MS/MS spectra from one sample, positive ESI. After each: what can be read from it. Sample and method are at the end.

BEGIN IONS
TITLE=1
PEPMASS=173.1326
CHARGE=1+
46.0208 2
47.9084 2
56.0660 2
91.0542 2 C7H7+
110.9466 1
117.0699 2 C9H9+
131.0855 20 C10H11+
145.1012 8 C11H13+
149.9404 3
173.1325 100 precursor
END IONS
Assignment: Ion formula C13H17+; adduct and structure open. Retention time: 11.4 min.
Chance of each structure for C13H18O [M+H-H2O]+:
2-(5,6,7,8-tetrahydronaphthalen-2-yl)propan-2-ol, CC(C)(O)c1ccc2c(c1)CCCC2: 0.12
other: 0.88

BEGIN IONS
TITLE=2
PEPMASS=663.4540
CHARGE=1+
202.0777 26
203.0819 3
327.0776 4
383.1404 19 C22H24O4P+
439.2030 45 C26H32O4P+
495.2657 100 C30H40O4P+
551.3282 54 C34H48O4P+
607.3909 49 C38H56O4P+
663.4542 33 precursor
END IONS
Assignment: [M+H]+ of Tris(2,4-di-tert-butylphenyl)phosphate (C42H63O4P); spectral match. CC(C)(C)c1ccc(OP(=O)(Oc2ccc(C(C)(C)C)cc2C(C)(C)C)Oc2ccc(C(C)(C)C)cc2C(C)(C)C)c(C(C)(C)C)c1. (Organic acids and derivatives / Organic phosphoric acids and derivatives). Retention time: 12.6 min.

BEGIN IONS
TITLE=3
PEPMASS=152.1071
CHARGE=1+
93.0701 2 C7H9+
110.0713 1
124.0755 11 C7H10NO+
134.0965 42 C9H12N+
152.1070 100 precursor
END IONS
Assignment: Likely formula C9H13NO ([M+H]+, ion C9H14NO+). Retention time: 11.9 min.
Chance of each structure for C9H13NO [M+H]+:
Halostachine, CNCC(O)c1ccccc1: 0.18
OC1CC=CC2=C1NCCC2: 0.04
other: 0.78

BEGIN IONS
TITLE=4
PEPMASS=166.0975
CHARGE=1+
84.0445 4
124.0759 13 C7H10NO+
124.0869 100 C6H10N3+
125.0711 10 C6H9N2O+
125.0823 5
130.0524 2
138.0916 9
148.1124 3
149.0820 2
152.0710 6
166.0976 100 precursor
END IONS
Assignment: Likely formula C8H11N3O ([M+H]+, ion C8H12N3O+). Likely class: Organonitrogen compounds. Retention time: 11.7 min.
Chance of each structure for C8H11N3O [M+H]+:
N-(2,5-dimethylpyrimidin-4-yl)acetamide, CC(=O)Nc1nc(C)ncc1C (in silico): 0.08
N-(2,6-dimethylpyrimidin-4-yl)acetamide, CC(=O)Nc1cc(C)nc(C)n1 (in silico): 0.06
N-(4,6-dimethylpyrimidin-2-yl)acetamide, CC(=O)Nc1nc(C)cc(C)n1: 0.06
other: 0.80

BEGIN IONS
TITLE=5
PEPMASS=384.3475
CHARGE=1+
57.0699 4
69.0699 5 C5H9+
71.0855 3
81.0700 6 C6H9+
83.0855 9 C6H11+
95.0857 5 C7H11+
97.0651 4
97.1013 9 C7H13+
100.0758 4
109.1013 2
111.1169 6 C8H15+
114.0916 4 C6H12NO+
121.1012 3
123.1171 2
128.1069 4 C7H14NO+
135.1169 5 C10H15+
139.1124 2
149.1329 4 C11H17+
163.1481 3
202.0777 53
203.0827 7
303.3042 8 C22H39+
321.3155 17 C22H41O+
338.3420 100 C22H44NO+
END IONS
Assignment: Likely formula C23H45NO3 ([M+H]+, ion C23H46NO3+). Retention time: 11.5 min.

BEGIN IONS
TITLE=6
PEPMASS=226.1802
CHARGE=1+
55.0542 4 C4H7+
67.0542 14 C5H7+
69.0699 6 C5H9+
79.0542 5 C6H7+
81.0699 42 C6H9+
83.0855 16 C6H11+
85.0648 4 C5H9O+
93.0699 16 C7H9+
95.0855 40 C7H11+
97.0647 8 C6H9O+
97.1011 11 C7H13+
100.0756 4 C5H10NO+
105.0698 4 C8H9+
107.0855 33 C8H11+
109.0648 3 C7H9O+
109.1011 8 C8H13+
111.0804 8 C7H11O+
114.0913 4 C6H12NO+
117.0698 4 C9H9+
121.1012 14 C9H13+
125.0958 5 C8H13O+
131.0856 18 C10H11+
135.1170 3 C10H15+
147.1169 9 C11H15+
149.1325 14 C11H17+
163.1482 28 C12H19+
173.1325 66 C13H17+
180.1747 18 C12H22N+
181.1586 6 C12H21O+
191.1430 22 C13H19O+
198.1848 5 C12H24NO+
202.0777 26
203.0807 5
208.1693 9 C13H22NO+
209.1535 27 C13H21O2+
226.1801 100 precursor
END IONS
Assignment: Ion formula C13H24NO2+; adduct and structure open. Retention time: 11.3 min.

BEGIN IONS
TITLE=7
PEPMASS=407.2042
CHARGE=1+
97.1089 4
100.9415 3
109.0646 3
109.1014 6 C8H13+
123.0418 8 C5H8NaO2+
123.0808 4
123.1170 3
193.0843 3
202.0777 100
203.0825 12
221.1149 3
277.1405 5 C14H22NaO4+
293.1354 4 C14H22NaO5+
319.1528 3
347.1831 7 C18H28NaO5+
349.1617 5 C17H26NaO6+
375.1304 3
378.3012 3
407.2042 66 precursor
END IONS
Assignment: Ion formula C20H32NaO7+; adduct and structure open. Another ion of the same compound would help confirm this. Retention time: 13.4 min.

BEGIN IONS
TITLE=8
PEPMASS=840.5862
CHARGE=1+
95.0856 7 C7H11+
109.1013 5 C8H13+
195.8936 3
202.0777 100
203.0806 15
239.2370 4 C16H31O+
257.2494 3
284.9135 3
313.2739 36 C19H37O3+
341.3052 31 C21H41O3+
567.3191 5 C27H51O10S+
579.5335 29 C37H71O4+
584.2543 6
720.1677 3
754.8882 3
838.1157 3
END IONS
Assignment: Head-group and chain ions give sulfoquinovosyldiacylglycerol: SQDG 16:0_18:0, C43H82O12S, [M+NH4]+. Retention time: 13.4 min.

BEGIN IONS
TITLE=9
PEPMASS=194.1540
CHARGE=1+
44.0378 3
60.0443 4 C2H6NO+
62.0435 3
93.0698 12 C7H9+
107.0854 6 C8H11+
134.0963 6 C9H12N+
135.0813 3 C9H11O+
135.1168 42 C10H15+
152.0713 3
152.1070 15 C9H14NO+
152.1435 10 C10H18N+
162.0912 5
176.1068 12
176.1152 6
176.1519 4
194.1539 100 precursor
END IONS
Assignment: Likely formula C12H19NO ([M+H]+, ion C12H20NO+). Retention time: 11.9 min.
Chance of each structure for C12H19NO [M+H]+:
N-(1-adamantyl)acetamide, CC(=O)NC12CC3CC(CC(C3)C1)C2: 0.35
2-carene-8-acetamide, CC(=O)NCC1(C)C2C=C(C)CCC21: 0.18
3-(3,7-dimethyl-7-bicyclo[4.1.0]hept-2-enyl)propanamide, CC1=CC2C(CC1)C2(C)CCC(N)=O: 0.04
other: 0.43

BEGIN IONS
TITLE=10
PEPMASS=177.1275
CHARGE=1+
43.0179 4 C2H3O+
50.9339 3
65.0302 3
107.0856 12 C8H11+
119.0854 11 C9H11+
121.1011 23 C9H13+
131.0851 6 C10H11+
133.1014 3 C10H13+
135.0807 10 C9H11O+
135.1171 13 C10H15+
136.0758 18
144.0934 4 C11H12+•
149.0961 14 C10H13O+
149.1325 4 C11H17+
159.1168 36 C12H15+
177.1275 100 precursor
END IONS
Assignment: Ion formula C12H17O+; adduct and structure open. Retention time: 11.9 min.

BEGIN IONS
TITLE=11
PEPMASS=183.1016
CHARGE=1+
42.0371 3
42.0480 4
43.0179 5 C2H3O+
47.9452 4
53.0145 4
54.8973 4
71.0492 4 C4H7O+
81.0699 4 C6H9+
85.0649 4 C5H9O+
95.0855 33 C7H11+
107.0857 5 C8H11+
109.0650 11 C7H9O+
109.1011 16 C8H13+
113.0597 16 C6H9O2+
113.9637 4
119.0857 9 C9H11+
123.0804 100
123.1171 9
125.0600 7 C7H9O2+
125.0963 5 C8H13O+
137.0793 4
137.0963 29 C9H13O+
147.0807 4 C10H11O+
165.0909 16 C10H13O2+
183.1019 32 precursor
END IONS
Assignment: Likely formula C10H14O3 ([M+H]+, ion C10H15O3+). Retention time: 11.8 min.

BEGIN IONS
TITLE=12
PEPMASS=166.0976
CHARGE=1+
47.9130 3
84.0443 4 C4H6NO+
124.0761 11 C7H10NO+
124.0870 83 C6H10N3+
125.0710 8 C6H9N2O+
125.0826 6
138.0914 7
148.1122 3
152.0707 8
166.0976 100 precursor
END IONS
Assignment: Likely formula C8H11N3O ([M+H]+, ion C8H12N3O+). Likely class: Organonitrogen compounds. Retention time: 11.2 min.
Chance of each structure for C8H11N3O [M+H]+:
N-(2,5-dimethylpyrimidin-4-yl)acetamide, CC(=O)Nc1nc(C)ncc1C (in silico): 0.08
N-(2,6-dimethylpyrimidin-4-yl)acetamide, CC(=O)Nc1cc(C)nc(C)n1 (in silico): 0.06
N-(4,6-dimethylpyrimidin-2-yl)acetamide, CC(=O)Nc1nc(C)cc(C)n1: 0.06
other: 0.80

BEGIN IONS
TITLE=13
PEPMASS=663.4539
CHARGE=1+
202.0777 47
203.0826 7
327.0779 6
383.1405 21 C22H24O4P+
439.2033 52 C26H32O4P+
495.2661 100 C30H40O4P+
551.2747 2
551.3284 54 C34H48O4P+
607.3911 58 C38H56O4P+
663.4572 36 precursor
END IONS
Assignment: Level 3: C42H63O4P | [M+H]+ | Tris(2,4-di-tert-butylphenyl)phosphate or isomer | CC(C)(C)c1ccc(OP(=O)(Oc2ccc(C(C)(C)C)cc2C(C)(C)C)Oc2ccc(C(C)(C)C)cc2C(C)(C)C)c(C(C)(C)C)c1. (Organic phosphoric acids and derivatives). Retention time: 12.0 min.

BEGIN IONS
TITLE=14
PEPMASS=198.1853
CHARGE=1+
47.9456 8
55.0543 9 C4H7+
60.0443 6 C2H6NO+
69.0699 12 C5H9+
83.0855 35 C6H11+
86.1000 5
95.0855 13 C7H11+
97.0646 8 C6H9O+
97.1012 19 C7H13+
100.0756 14 C5H10NO+
107.0855 9 C8H11+
111.0804 7 C7H11O+
114.0914 10 C6H12NO+
121.1014 22 C9H13+
123.0805 26
138.1277 10 C9H16N+
139.1118 10 C9H15O+
139.1480 8 C10H19+
156.1750 7 C10H22N+
157.1169 6
163.1481 28 C12H19+
181.1227 13
181.1590 31 C12H21O+
198.1852 100 precursor
END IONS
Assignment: Ion formula C12H24NO+; adduct and structure open. Retention time: 11.4 min.

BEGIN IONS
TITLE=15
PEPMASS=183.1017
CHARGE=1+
43.0178 4
57.0335 4 C3H5O+
81.0701 5 C6H9+
95.0856 34 C7H11+
97.0645 4 C6H9O+
107.0857 6 C8H11+
109.0648 11 C7H9O+
109.1012 11 C8H13+
111.0442 4
113.0598 12 C6H9O2+
113.9637 16
119.0858 8 C9H11+
121.1011 9 C9H13+
123.0805 100
123.1170 7
125.0601 6 C7H9O2+
125.0962 4
131.9746 8
137.0961 24 C9H13O+
137.1319 4
141.0914 4 C8H13O2+
141.9589 7
147.0802 5 C10H11O+
155.1070 5 C9H15O2+
159.9693 9
164.8625 3
165.0912 17 C10H13O2+
165.1278 7
167.1650 3
183.1019 48 precursor
END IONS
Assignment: Likely formula C10H14O3 ([M+H]+, ion C10H15O3+). Retention time: 11.3 min.

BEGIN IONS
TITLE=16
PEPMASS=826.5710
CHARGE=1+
95.0855 15 C7H11+
97.1012 5 C7H13+
109.0284 3
109.1011 9 C8H13+
123.1170 5 C9H15+
137.1329 2
191.0013 4 C6H7O5S+
202.0777 20
203.0832 4
209.0117 2
239.2370 8 C16H31O+
253.2522 6 C17H33O+
257.2475 2
271.2634 3
313.2737 100 C19H37O3+
327.2894 93 C20H39O3+
465.2510 7 C22H41O8S+
479.2686 3
539.2881 16 C25H47O10S+
553.3036 12 C26H49O10S+
565.5190 90 C36H69O4+
END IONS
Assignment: [M+NH4]+ of SQDG 16:0_17:0, C42H80O12S (rule-based lipid annotation). Retention time: 14.1 min.

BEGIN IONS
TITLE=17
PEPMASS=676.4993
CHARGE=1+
81.0699 3
81.9314 2
83.0855 2
97.1012 2
109.1012 3
125.1326 2
202.0777 75
203.0826 12
216.1963 9 C12H26NO2+
235.9520 3
266.2844 12 C18H36N+
284.2950 15 C18H38NO+
370.7517 2
464.4458 5 C30H58NO2+
482.4115 3
482.4570 100 C30H60NO3+
500.4674 54 C30H62NO4+
500.5112 4
561.3690 2
658.4871 5 C36H68NO9+
END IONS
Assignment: Likely formula C36H69NO10 ([M+H]+, ion C36H70NO10+). Retention time: 12.6 min.
Chance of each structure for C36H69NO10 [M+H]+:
CCCCCCCCCCCCCCCC(O)C(COC1OC(C(=O)O)C(O)C(O)C1O)NC(=O)C(O)CCCCCCCCCC (in silico): 0.22
other: 0.78

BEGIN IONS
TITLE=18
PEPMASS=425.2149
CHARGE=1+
80.9478 4
82.9449 4
90.9766 17
123.0415 21 C5H8NaO2+
124.0497 4
137.0575 15 C6H10NaO2+
151.0732 3 C7H12NaO2+
162.9979 4
177.0892 4 C9H14NaO2+
179.0679 6 C8H12NaO3+
181.0836 14 C8H14NaO3+
193.0829 3 C9H14NaO3+
195.0993 8 C9H16NaO3+
202.0777 69
203.0820 10
218.9196 4
220.9348 9
221.1150 3 C11H18NaO3+
223.0943 8 C10H16NaO4+
235.1304 6 C12H20NaO3+
237.1092 15 C11H18NaO4+
251.1256 4 C12H20NaO4+
253.1059 5
253.1409 6 C12H22NaO4+
277.1427 3
279.1564 4 C14H24NaO4+
288.9225 4
293.1361 5 C14H22NaO5+
295.1518 14 C14H24NaO5+
309.1671 4 C15H26NaO5+
351.1780 5 C17H28NaO6+
357.1472 33
365.1931 7 C18H30NaO6+
365.2297 6
367.2079 3
425.2147 100 precursor
END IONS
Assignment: Likely formula C20H34O8 ([M+Na]+, ion C20H34NaO8+). Retention time: 14.2 min.

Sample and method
Acquired on: Orbitrap Exploris 480
Run details: run type: blank; method: Pos mode, MS2, Orbitrap Exploris 480, C18
Title: DOM Interlab Ring Trial LCMS - Lab 26
Tags: LCMS, DOM, Algal, Interlab
Repository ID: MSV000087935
